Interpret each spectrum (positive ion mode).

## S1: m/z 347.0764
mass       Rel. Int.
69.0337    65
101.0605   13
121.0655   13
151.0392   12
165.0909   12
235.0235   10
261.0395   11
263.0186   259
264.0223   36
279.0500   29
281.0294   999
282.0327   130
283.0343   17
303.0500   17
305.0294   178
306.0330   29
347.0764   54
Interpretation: Level 4: C17H15O8+. Retention 6.5 min.
Peak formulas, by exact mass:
  m/z 69.0337 C4H5O+
  m/z 263.0186 C12H7O7+ (loss of C5H8O)
  m/z 281.0294 C12H9O8+ (loss of C5H6)
  m/z 305.0294 C14H9O8+ (loss of C3H6)
  m/z 347.0764 C17H15O8+ (precursor)

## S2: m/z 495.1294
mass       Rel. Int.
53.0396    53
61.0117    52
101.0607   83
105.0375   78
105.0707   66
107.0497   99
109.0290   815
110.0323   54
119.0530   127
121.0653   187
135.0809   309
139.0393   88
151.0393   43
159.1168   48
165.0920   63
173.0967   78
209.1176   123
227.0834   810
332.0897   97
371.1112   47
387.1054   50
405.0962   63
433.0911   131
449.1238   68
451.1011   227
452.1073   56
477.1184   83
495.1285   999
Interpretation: Formula C18H17F3N10O2S ([M+H]+), rings plus double bonds: 14. No structure assigned. Retention 6.5 min.
Peak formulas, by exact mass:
  m/z 53.0396 C4H5+
  m/z 61.0117 C2H5S+
  m/z 101.0607 C5H9O2+
  m/z 105.0375 C4H9OS+
  m/z 109.0290 C6H5O2+
  m/z 119.0530 C5H11OS+
  m/z 121.0653 C8H9O+
  m/z 135.0809 C9H11O+
  m/z 139.0393 C5H9F2S+
  m/z 433.0911 C16H12F3N10S+ (loss of C2H6O2)
  m/z 449.1238 C17H16F3N10S+ (loss of CH2O2)
  m/z 451.1011 C16H14F3N10OS+ (loss of C2H4O)
  m/z 477.1184 C18H16F3N10OS+ (loss of H2O)
  m/z 495.1285 C18H18F3N10O2S+ (precursor)

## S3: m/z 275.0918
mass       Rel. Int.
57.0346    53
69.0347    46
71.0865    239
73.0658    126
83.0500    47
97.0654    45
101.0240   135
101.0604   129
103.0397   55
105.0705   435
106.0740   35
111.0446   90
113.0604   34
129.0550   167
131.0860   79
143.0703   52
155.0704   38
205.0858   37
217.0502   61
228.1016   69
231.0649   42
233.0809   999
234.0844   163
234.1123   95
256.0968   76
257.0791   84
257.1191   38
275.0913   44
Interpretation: Best ion formula, uncertain: C15H15O5+. Retention 6.5 min.
Peak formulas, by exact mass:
  m/z 57.0346 C3H5O+
  m/z 69.0347 C4H5O+
  m/z 73.0658 C4H9O+
  m/z 83.0500 C5H7O+
  m/z 97.0654 C6H9O+
  m/z 101.0240 C4H5O3+
  m/z 101.0604 C5H9O2+
  m/z 103.0397 C4H7O3+
  m/z 105.0705 C8H9+
  m/z 111.0446 C6H7O2+
  m/z 129.0550 C6H9O3+
  m/z 131.0860 C10H11+
  m/z 143.0703 C7H11O3+
  m/z 217.0502 C12H9O4+ (loss of C3H6O)
  m/z 231.0649 C13H11O4+ (loss of C2H4O)
  m/z 233.0809 C13H13O4+ (loss of C2H2O)
  m/z 275.0913 C15H15O5+ (precursor)

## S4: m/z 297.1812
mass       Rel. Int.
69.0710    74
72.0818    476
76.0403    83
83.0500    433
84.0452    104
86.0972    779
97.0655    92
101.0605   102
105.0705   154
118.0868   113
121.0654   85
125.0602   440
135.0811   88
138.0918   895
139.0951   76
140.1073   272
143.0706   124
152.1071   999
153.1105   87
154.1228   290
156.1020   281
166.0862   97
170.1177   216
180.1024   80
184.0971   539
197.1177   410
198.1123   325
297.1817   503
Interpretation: Best ion formula, uncertain: C15H25N2O4+. Retention 6.6 min.
Peak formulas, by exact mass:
  m/z 69.0710 C5H9+
  m/z 72.0818 C4H10N+
  m/z 76.0403 C2H6NO2+
  m/z 83.0500 C5H7O+
  m/z 84.0452 C4H6NO+
  m/z 86.0972 C5H12N+
  m/z 97.0655 C6H9O+
  m/z 101.0605 C5H9O2+
  m/z 105.0705 C8H9+
  m/z 118.0868 C5H12NO2+
  m/z 121.0654 C8H9O+
  m/z 125.0602 C7H9O2+
  m/z 135.0811 C9H11O+
  m/z 138.0918 C8H12NO+
  m/z 140.1073 C8H14NO+
  m/z 143.0706 C7H11O3+
  m/z 152.1071 C9H14NO+
  m/z 154.1228 C9H16NO+
  m/z 156.1020 C8H14NO2+
  m/z 166.0862 C9H12NO2+
  m/z 170.1177 C9H16NO2+
  m/z 180.1024 C10H14NO2+
  m/z 184.0971 C9H14NO3+
  m/z 197.1177 C11H17O3+
  m/z 198.1123 C10H16NO3+ (loss of C5H9NO)
  m/z 297.1817 C15H25N2O4+ (precursor)

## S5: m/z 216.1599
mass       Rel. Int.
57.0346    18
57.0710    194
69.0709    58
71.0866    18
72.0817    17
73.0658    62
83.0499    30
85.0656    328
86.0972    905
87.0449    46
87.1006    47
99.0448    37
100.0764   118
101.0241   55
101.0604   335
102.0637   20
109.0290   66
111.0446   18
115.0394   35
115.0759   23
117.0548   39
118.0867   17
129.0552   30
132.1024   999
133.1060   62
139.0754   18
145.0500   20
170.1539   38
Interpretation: C11H22NO3+; most likely C11H21NO3 as [M+H]+. No structure assigned. Retention 6.6 min.
Candidates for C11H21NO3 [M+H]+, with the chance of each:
  4-methyl-2-(3-methylbutanoylamino)pentanoic acid, CC(C)CC(=O)NC(CC(C)C)C(=O)O (in silico): 5%
  4-methyl-2-(2-methylbutanoylamino)pentanoic acid, CCC(C)C(=O)NC(CC(C)C)C(=O)O: 5%
  something else: 90%
Peak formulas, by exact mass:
  m/z 57.0710 C4H9+
  m/z 69.0709 C5H9+
  m/z 73.0658 C4H9O+
  m/z 85.0656 C5H9O+
  m/z 86.0972 C5H12N+
  m/z 87.0449 C4H7O2+
  m/z 100.0764 C5H10NO+
  m/z 101.0241 C4H5O3+
  m/z 101.0604 C5H9O2+
  m/z 109.0290 C6H5O2+
  m/z 132.1024 C6H14NO2+ (loss of C5H8O)

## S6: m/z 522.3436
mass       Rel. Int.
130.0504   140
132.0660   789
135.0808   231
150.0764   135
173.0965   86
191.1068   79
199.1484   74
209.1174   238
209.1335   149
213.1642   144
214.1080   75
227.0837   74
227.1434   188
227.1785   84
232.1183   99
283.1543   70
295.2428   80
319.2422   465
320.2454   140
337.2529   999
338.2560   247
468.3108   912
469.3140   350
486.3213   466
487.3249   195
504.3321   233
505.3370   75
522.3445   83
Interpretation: Level 3: related to the [M+H]+ ion of Pro-CA, CC(CCC(=O)N1CCCC1C(=O)O)C1CCC2C3C(O)CC4CC(O)CCC4(C)C3CC(O)C12C, with +O (+15.9949 Da). Ion C29H48NO7+, neutral C29H47NO7. Reads as an extra oxygen (hydroxylated or oxidized form). The link is tentative. Retention 6.7 min.
Peak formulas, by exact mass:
  m/z 130.0504 C5H8NO3+
  m/z 132.0660 C5H10NO3+
  m/z 135.0808 C9H11O+
  m/z 173.0965 C12H13O+
  m/z 199.1484 C15H19+
  m/z 209.1335 C16H17+
  m/z 213.1642 C16H21+
  m/z 214.1080 C10H16NO4+
  m/z 227.1434 C16H19O+
  m/z 295.2428 C22H31+
  m/z 468.3108 C29H42NO4+ (loss of 3 H2O)
  m/z 486.3213 C29H44NO5+ (loss of 2 H2O)
  m/z 522.3445 C29H48NO7+ (precursor)

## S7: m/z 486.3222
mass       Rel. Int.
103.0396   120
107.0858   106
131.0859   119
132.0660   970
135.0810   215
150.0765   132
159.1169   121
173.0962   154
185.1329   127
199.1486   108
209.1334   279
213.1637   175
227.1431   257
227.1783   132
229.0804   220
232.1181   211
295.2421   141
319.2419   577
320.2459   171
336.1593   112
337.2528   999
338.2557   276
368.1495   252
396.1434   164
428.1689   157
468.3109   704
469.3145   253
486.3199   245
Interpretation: Best ion formula, uncertain: C29H44NO5+. Co-elutes with S6, which gives this ion as a fragment: possibly formed in the source. Retention 6.7 min.
Peak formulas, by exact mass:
  m/z 103.0396 C4H7O3+
  m/z 107.0858 C8H11+
  m/z 131.0859 C10H11+
  m/z 132.0660 C5H10NO3+
  m/z 135.0810 C9H11O+
  m/z 150.0765 C5H12NO4+
  m/z 159.1169 C12H15+
  m/z 173.0962 C12H13O+
  m/z 185.1329 C14H17+
  m/z 199.1486 C15H19+
  m/z 209.1334 C16H17+
  m/z 213.1637 C16H21+
  m/z 227.1431 C16H19O+
  m/z 232.1181 C10H18NO5+
  m/z 295.2421 C22H31+
  m/z 319.2419 C24H31+
  m/z 337.2528 C24H33O+
  m/z 468.3109 C29H42NO4+ (loss of H2O)
  m/z 486.3199 C29H44NO5+ (precursor)

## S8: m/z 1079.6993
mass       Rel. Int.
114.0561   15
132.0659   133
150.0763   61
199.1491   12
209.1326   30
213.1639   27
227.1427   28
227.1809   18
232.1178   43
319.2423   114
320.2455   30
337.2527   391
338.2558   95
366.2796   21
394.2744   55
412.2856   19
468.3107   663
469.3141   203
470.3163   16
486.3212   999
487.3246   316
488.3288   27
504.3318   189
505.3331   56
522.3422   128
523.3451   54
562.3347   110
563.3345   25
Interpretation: The ion is C58H99N2O16+. Class: Steroids and steroid derivatives. Retention 6.7 min.
Candidates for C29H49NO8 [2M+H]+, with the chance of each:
  CC(CCC(=O)NCC(=O)OCC(O)CO)C1CCC2C3C(O)CC4CC(O)CCC4(C)C3CC(O)C12C (in silico): 10%
  something else: 90%
Peak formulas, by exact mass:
  m/z 132.0659 C5H10NO3+
  m/z 150.0763 C5H12NO4+
  m/z 232.1178 C10H18NO5+
  m/z 319.2423 C24H31+
  m/z 337.2527 C24H33O+
  m/z 394.2744 C26H36NO2+
  m/z 468.3107 C29H42NO4+
  m/z 486.3212 C29H44NO5+
  m/z 504.3318 C29H46NO6+

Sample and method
Sample origin: Fusarium fujikuroi
Instrument: Q Exactive
Material: culture extract
Treatment: unconditioned medium control
Medium: low-nitrogen ICI medium (6 mM NH4NO3)
Title: Fusarium
